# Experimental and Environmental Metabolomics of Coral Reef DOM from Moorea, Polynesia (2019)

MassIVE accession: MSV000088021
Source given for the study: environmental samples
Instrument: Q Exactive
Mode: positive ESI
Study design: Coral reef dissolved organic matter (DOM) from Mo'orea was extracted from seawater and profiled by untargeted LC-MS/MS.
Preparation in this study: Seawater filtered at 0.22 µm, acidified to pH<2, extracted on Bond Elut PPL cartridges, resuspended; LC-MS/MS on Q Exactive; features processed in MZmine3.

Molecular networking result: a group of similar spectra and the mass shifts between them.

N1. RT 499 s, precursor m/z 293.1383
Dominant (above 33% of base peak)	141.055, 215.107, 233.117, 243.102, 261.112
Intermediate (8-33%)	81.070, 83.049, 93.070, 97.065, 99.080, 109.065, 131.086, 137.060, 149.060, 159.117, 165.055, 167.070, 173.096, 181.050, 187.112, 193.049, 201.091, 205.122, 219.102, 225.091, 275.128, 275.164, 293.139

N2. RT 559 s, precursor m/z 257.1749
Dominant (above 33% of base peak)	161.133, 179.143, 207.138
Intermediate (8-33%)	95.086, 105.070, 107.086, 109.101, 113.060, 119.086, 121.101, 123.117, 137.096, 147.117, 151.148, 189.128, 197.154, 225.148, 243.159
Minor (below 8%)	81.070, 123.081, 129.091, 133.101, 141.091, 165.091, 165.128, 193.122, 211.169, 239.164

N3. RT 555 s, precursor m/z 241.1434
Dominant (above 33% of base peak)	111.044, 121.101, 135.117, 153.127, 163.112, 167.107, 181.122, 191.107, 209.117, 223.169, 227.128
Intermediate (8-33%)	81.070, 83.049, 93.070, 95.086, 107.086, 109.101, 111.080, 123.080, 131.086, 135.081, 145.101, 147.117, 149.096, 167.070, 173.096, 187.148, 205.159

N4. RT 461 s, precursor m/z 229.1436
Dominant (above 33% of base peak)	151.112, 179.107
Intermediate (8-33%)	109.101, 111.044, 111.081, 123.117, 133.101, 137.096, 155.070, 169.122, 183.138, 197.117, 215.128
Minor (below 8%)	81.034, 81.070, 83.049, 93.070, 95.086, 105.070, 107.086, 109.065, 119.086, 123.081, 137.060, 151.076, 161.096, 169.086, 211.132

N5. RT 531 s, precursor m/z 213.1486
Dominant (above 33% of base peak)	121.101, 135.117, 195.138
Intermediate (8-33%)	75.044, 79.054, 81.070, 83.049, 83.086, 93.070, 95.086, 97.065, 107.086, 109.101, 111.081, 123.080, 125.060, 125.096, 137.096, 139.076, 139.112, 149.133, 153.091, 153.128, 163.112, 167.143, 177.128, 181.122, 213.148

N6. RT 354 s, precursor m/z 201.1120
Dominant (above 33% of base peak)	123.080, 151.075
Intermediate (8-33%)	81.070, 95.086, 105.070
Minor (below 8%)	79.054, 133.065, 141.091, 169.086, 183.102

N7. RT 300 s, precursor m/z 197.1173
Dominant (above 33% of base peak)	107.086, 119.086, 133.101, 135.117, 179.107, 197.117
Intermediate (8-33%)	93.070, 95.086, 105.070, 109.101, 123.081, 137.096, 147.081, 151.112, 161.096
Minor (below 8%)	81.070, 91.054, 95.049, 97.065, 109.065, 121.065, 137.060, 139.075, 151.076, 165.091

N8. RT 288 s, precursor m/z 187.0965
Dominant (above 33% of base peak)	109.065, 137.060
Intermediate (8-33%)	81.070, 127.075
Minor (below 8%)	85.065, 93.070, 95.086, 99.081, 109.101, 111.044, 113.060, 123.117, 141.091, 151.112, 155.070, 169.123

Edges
N5 = N7 +CH4 (16.031)
N4 = N7 +CH4O (32.026)
N4 = N8 +C3H6 (42.047)
N2 = N4 +C2H4 (28.031)
N4 = N6 +C2H4 (28.032)
N3 = N4 +C (12.000)
N1 = N4 +C4O (63.995)

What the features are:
N7: [M+H]+, C11H16O3, CC1(C)CC(O)CC2(C)OC(=O)C=C12, Loliolide [level 2]
N5: Main product ions: 195.138 C12H19O2+, 139.112 C9H15O+, 135.117 C10H15+, 121.101 C9H13+. C12H21O3+; most likely C12H20O3 as [M+H]+. No structure assigned. Confidence 0.85.
N4: C12H21O4+; most likely C12H20O4 as [M+H]+. No structure assigned. Confidence 0.97.
N8: Ion formula C9H15O4+; adduct and structure open. Confidence 1.00.
N2: Ion formula C14H25O4+; adduct and structure open.
N6: C10H17O4+; most likely C10H16O4 as [M+H]+. No structure assigned.
N3: Fragment formulas: 191.107 C12H15O2+, 181.122 C11H17O2+, 163.112 C11H15O+, 153.127 C10H17O+, 121.101 C9H13+, 111.044 C6H7O2+. Ion formula C13H21O4+; adduct and structure open. Confidence 0.99.
N1: Ion formula C16H21O5+; adduct and structure open.
